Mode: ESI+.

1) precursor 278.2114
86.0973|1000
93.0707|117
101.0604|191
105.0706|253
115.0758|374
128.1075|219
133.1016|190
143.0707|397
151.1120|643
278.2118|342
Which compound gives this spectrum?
Ion formula C17H28NO2+; adduct and structure open. Confidence 0.99. tR 8.7 min.
Peak assignments: m/z 278.2118 C17H28NO2+ (precursor); m/z 151.1120 C10H15O+; m/z 133.1016 C10H13+; m/z 128.1075 C7H14NO+; m/z 115.0758 C6H11O2+; m/z 105.0706 C8H9+; m/z 101.0604 C5H9O2+; m/z 93.0707 C7H9+; m/z 86.0973 C5H12N+

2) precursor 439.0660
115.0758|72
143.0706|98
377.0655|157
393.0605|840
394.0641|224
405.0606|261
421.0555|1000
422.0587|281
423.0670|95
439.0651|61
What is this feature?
Tentative composition C22H15O10+. Confidence 0.85. tR 8.7 min.
Peak assignments: m/z 439.0651 C22H15O10+ (precursor); m/z 421.0555 C22H13O9+ (loss of H2O); m/z 393.0605 C21H13O8+ (loss of CH2O2); m/z 377.0655 C21H13O7+ (loss of CH2O3)

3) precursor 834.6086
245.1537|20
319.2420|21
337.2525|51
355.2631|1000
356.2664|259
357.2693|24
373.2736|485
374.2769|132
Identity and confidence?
Ion formula C48H84NO10+; adduct and structure open. Confidence 0.97. tR 8.9 min.
Peak assignments: m/z 373.2736 C24H37O3+; m/z 355.2631 C24H35O2+; m/z 337.2525 C24H33O+

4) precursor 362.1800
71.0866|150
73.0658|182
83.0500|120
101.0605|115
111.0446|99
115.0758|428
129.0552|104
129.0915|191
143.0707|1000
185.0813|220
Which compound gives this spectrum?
C16H28NO8+; most likely C16H24O8 as [M+NH4]+. No structure assigned. Confidence 0.93. tR 9.0 min.
Peak assignments: m/z 185.0813 C9H13O4+; m/z 129.0915 C7H13O2+; m/z 129.0552 C6H9O3+; m/z 115.0758 C6H11O2+; m/z 111.0446 C6H7O2+; m/z 101.0605 C5H9O2+; m/z 83.0500 C5H7O+; m/z 73.0658 C4H9O+; m/z 71.0866 C5H11+

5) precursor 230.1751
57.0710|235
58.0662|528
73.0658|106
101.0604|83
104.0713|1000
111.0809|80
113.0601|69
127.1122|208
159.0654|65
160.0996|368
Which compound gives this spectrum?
C12H24NO3+; most likely C12H23NO3 as [M+H]+. No structure assigned. Likely class: Carboxylic acids and derivatives. Confidence 0.97. tR 8.6 min.
Chance of each structure for C12H23NO3 [M+H]+: 2-(octanoylamino)butanoic acid, CCCCCCCC(=O)NC(CC)C(=O)O (in silico): 0.20; 3-[methyl(octanoyl)amino]propanoic acid, CCCCCCCC(=O)N(C)CCC(=O)O: 0.03; none of these: 0.77
Peak assignments: m/z 127.1122 C8H15O+; m/z 113.0601 C6H9O2+; m/z 111.0809 C7H11O+; m/z 104.0713 C4H10NO2+; m/z 101.0604 C5H9O2+; m/z 73.0658 C4H9O+; m/z 58.0662 C3H8N+; m/z 57.0710 C4H9+

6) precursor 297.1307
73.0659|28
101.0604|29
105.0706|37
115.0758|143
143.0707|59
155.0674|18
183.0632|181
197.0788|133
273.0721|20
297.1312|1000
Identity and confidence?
C13H22NaO6+; most likely C13H22O6 as [M+Na]+. No structure assigned. Confidence 0.96. tR 9.3 min.
Peak assignments: m/z 297.1312 C13H22NaO6+ (precursor); m/z 197.0788 C8H14NaO4+; m/z 183.0632 C7H12NaO4+; m/z 115.0758 C6H11O2+; m/z 105.0706 C8H9+; m/z 101.0604 C5H9O2+; m/z 73.0659 C4H9O+

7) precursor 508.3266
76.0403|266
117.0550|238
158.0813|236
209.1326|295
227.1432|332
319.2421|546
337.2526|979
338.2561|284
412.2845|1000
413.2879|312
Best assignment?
C28H46NO7+; most likely C28H45NO7 as [M+H]+. No structure assigned. Likely class: Steroids and steroid derivatives. Confidence 0.93. tR 9.2 min.
Peak assignments: m/z 412.2845 C26H38NO3+ (loss of C2H8O4); m/z 227.1432 C16H19O+; m/z 209.1326 C16H17+; m/z 158.0813 C7H12NO3+; m/z 117.0550 C5H9O3+; m/z 76.0403 C2H6NO2+

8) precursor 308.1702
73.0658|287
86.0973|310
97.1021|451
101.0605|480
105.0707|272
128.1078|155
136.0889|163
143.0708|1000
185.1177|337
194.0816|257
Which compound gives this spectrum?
Ion formula C13H26NO7+; adduct and structure open. Confidence 0.93. tR 9.3 min.
Peak assignments: m/z 194.0816 C10H12NO3+; m/z 185.1177 C10H17O3+; m/z 136.0889 C9H12O+•; m/z 105.0707 C8H9+; m/z 101.0605 C5H9O2+; m/z 97.1021 C7H13+; m/z 73.0658 C4H9O+

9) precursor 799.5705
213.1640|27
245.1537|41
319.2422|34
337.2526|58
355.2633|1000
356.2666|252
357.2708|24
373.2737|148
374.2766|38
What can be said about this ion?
Ion formula C48H79O9+; adduct and structure open. This ion alone may not settle the call. Confidence 0.91. tR 8.9 min.
Peak assignments: m/z 373.2737 C24H37O3+; m/z 355.2633 C24H35O2+; m/z 337.2526 C24H33O+; m/z 245.1537 C16H21O2+

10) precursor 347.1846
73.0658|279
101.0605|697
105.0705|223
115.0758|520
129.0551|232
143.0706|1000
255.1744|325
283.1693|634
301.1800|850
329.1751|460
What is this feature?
Ion formula C20H27O5+; adduct and structure open. Confidence 0.99. tR 9.0 min.
Peak assignments: m/z 329.1751 C20H25O4+ (loss of H2O); m/z 301.1800 C19H25O3+ (loss of CH2O2); m/z 283.1693 C19H23O2+ (loss of CH2O2 + H2O); m/z 255.1744 C18H23O+ (loss of C2H4O4); m/z 129.0551 C6H9O3+; m/z 115.0758 C6H11O2+; m/z 105.0705 C8H9+; m/z 101.0605 C5H9O2+; m/z 73.0658 C4H9O+

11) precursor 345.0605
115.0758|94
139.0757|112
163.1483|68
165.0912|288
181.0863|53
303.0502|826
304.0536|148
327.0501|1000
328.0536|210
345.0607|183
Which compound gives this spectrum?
Ion formula C17H13O8+; adduct and structure open. Confidence 0.99. tR 9.4 min.
Peak assignments: m/z 345.0607 C17H13O8+ (precursor); m/z 327.0501 C17H11O7+ (loss of H2O); m/z 303.0502 C15H11O7+ (loss of C2H2O)

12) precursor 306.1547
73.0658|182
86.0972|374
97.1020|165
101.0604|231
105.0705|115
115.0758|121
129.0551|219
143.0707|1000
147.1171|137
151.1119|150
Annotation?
Ion formula C13H24NO7+; adduct and structure open. Confidence 0.99. tR 8.7 min.
Peak assignments: m/z 151.1119 C10H15O+; m/z 147.1171 C11H15+; m/z 129.0551 C6H9O3+; m/z 115.0758 C6H11O2+; m/z 105.0705 C8H9+; m/z 101.0604 C5H9O2+; m/z 97.1020 C7H13+; m/z 73.0658 C4H9O+

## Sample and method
Source: Fusarium fujikuroi
MS platform: Q Exactive
Medium: high-nitrogen ICI medium (60 mM NH4NO3)
Treatment: conditioned medium of R. solanacearum GMI1000 (ralsolamycin producer)
Material: culture extract
Data set: Fusarium
Tags: Co-Culture 10% ICI 100% ICI
